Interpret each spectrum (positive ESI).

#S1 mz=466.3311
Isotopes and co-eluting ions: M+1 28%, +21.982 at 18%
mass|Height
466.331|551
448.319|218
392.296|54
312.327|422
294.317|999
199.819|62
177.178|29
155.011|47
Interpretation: Ion C23H49NO6P+, likely [M+H]+ of C23H48NO6P; structure open. tR 156 s. CE 30.
Annotated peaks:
155.011 C3H8O5P+
294.317 C20H40N+
312.327 C20H42NO+
466.331 C23H49NO6P+ (precursor)

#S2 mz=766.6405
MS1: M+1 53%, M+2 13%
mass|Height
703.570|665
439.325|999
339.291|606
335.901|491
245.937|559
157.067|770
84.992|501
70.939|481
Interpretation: Unknown. tR 163 s. CE 30.

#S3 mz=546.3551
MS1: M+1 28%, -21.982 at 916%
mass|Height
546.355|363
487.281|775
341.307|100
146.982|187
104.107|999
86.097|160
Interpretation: LPC 18:0, C26H54NO7P, [M+Na]+ (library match). tR 134 s. CE 30.
Annotated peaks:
86.097 C5H12N+
104.107 C5H14NO+
146.982 C2H5NaO4P+
341.307 C21H41O3+
487.281 C23H45NaO7P+ loss of C3H9N
546.355 C26H54NNaO7P+ (precursor)

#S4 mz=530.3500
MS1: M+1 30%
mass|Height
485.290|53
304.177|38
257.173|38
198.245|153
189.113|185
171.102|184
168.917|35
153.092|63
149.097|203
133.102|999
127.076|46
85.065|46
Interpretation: Composition C31H48NO6+; not identified further. Likely class: Benzene and substituted derivatives. tR 118 s. CE 30.
Annotated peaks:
85.065 C5H9O+
127.076 C7H11O2+
133.102 C10H13+
149.097 C10H13O+
153.092 C9H13O2+
171.102 C9H15O3+
189.113 C9H17O4+
485.290 C29H41O6+ loss of C2H7N

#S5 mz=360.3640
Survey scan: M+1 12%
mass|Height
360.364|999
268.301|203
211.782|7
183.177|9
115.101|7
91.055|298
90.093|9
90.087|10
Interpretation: Composition C25H46N+; not identified further. tR 135 s. CE 30.
Annotated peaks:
91.055 C7H7+
268.301 C18H38N+ loss of C7H8
360.364 C25H46N+ (precursor)

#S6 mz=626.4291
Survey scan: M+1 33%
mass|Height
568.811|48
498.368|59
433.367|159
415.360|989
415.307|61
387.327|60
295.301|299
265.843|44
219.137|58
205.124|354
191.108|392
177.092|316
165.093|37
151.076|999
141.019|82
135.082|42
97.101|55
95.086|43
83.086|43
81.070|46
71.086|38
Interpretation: Ion C34H60NO9+, likely [M+NH4]+ of C34H56O9; structure open. tR 146 s. CE 30.
Annotated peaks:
81.070 C6H9+
83.086 C6H11+
95.086 C7H11+
97.101 C7H13+
135.082 C9H11O+
141.019 C6H5O4+
151.076 C9H11O2+
177.092 C11H13O2+
191.108 C12H15O2+
205.124 C13H17O2+
295.301 C20H39O+
387.327 C26H43O2+
415.307 C23H43O6+
415.360 C28H47O2+

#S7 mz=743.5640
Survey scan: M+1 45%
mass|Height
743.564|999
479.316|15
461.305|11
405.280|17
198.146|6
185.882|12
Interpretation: Not annotated. tR 163 s. CE 30.

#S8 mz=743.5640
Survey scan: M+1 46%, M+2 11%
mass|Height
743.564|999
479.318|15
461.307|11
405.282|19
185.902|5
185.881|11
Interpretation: Unassigned. tR 166 s. CE 30.

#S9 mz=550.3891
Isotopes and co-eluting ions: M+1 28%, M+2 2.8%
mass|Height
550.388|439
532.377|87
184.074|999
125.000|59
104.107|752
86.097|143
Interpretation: Level 3: LPC 20:1 | C28H56NO7P | [M+H]+. The chain is known only by its carbons and double bonds. tR 142 s. CE 30.
Annotated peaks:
86.097 C5H12N+
104.107 C5H14NO+
125.000 C2H6O4P+
184.074 C5H15NO4P+
532.377 C28H55NO6P+ loss of H2O
550.388 C28H57NO7P+ (precursor)

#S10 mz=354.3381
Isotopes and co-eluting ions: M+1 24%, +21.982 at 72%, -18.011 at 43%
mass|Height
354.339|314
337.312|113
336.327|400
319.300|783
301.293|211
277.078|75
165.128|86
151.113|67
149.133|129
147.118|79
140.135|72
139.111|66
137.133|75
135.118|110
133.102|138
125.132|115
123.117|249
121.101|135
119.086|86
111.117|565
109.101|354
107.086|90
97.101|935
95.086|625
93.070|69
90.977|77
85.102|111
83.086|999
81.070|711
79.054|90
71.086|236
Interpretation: Composition C22H44NO2+; not identified further. tR 160 s. CE 30.
Annotated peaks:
71.086 C5H11+
79.054 C6H7+
81.070 C6H9+
83.086 C6H11+
85.102 C6H13+
93.070 C7H9+
95.086 C7H11+
97.101 C7H13+
107.086 C8H11+
109.101 C8H13+
111.117 C8H15+
119.086 C9H11+
121.101 C9H13+
123.117 C9H15+
125.132 C9H17+
133.102 C10H13+
135.118 C10H15+
137.133 C10H17+
139.111 C9H15O+
147.118 C11H15+
149.133 C11H17+
151.113 C10H15O+
165.128 C11H17O+
319.300 C22H39O+ loss of H2O + NH3
336.327 C22H42NO+ loss of H2O
337.312 C22H41O2+ loss of NH3
354.339 C22H44NO2+ (precursor)

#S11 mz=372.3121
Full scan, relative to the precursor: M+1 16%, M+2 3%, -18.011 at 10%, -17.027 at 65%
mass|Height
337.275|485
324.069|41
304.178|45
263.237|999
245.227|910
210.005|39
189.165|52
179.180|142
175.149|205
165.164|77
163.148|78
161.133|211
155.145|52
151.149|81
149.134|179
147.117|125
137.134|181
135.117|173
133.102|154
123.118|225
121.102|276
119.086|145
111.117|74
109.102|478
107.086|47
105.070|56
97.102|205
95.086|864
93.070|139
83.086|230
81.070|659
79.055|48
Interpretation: Lipid MG 18:2 (C21H38O4, [M+NH4]+), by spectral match. tR 133 s. CE 30.
Annotated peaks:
79.055 C6H7+
81.070 C6H9+
83.086 C6H11+
93.070 C7H9+
95.086 C7H11+
97.102 C7H13+
105.070 C8H9+
107.086 C8H11+
109.102 C8H13+
111.117 C8H15+
119.086 C9H11+
121.102 C9H13+
123.118 C9H15+
133.102 C10H13+
135.117 C10H15+
137.134 C10H17+
147.117 C11H15+
149.134 C11H17+
151.149 C11H19+
161.133 C12H17+
163.148 C12H19+
165.164 C12H21+
175.149 C13H19+
179.180 C13H23+
189.165 C14H21+
245.227 C18H29+
263.237 C18H31O+
337.275 C21H37O3+ loss of H2O + NH3

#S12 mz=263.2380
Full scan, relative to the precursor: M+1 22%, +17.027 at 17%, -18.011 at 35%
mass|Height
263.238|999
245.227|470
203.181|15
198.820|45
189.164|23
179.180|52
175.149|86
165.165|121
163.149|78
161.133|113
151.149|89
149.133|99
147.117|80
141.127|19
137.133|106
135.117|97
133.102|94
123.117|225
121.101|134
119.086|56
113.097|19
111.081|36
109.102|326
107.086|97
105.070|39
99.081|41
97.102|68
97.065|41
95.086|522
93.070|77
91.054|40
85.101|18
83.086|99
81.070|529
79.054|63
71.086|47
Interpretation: Composition C18H31O+; not identified further. tR 134 s. CE 30.
Annotated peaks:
71.086 C5H11+
79.054 C6H7+
81.070 C6H9+
83.086 C6H11+
91.054 C7H7+
93.070 C7H9+
95.086 C7H11+
97.065 C6H9O+
97.102 C7H13+
99.081 C6H11O+
105.070 C8H9+
107.086 C8H11+
109.102 C8H13+
111.081 C7H11O+
119.086 C9H11+
121.101 C9H13+
123.117 C9H15+
133.102 C10H13+
135.117 C10H15+
137.133 C10H17+
147.117 C11H15+
149.133 C11H17+
151.149 C11H19+
161.133 C12H17+
163.149 C12H19+
165.165 C12H21+ loss of C6H10O
175.149 C13H19+ loss of C5H12O
179.180 C13H23+ loss of C5H8O
189.164 C14H21+ loss of C4H10O
245.227 C18H29+ loss of H2O
263.238 C18H31O+ (precursor)

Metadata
Acquired on: Thermo Q Exactive Plus Orbitrap
Run type: pooled QC
Method: CSH, positive mode
This injection: material: Jejunum
Dataset: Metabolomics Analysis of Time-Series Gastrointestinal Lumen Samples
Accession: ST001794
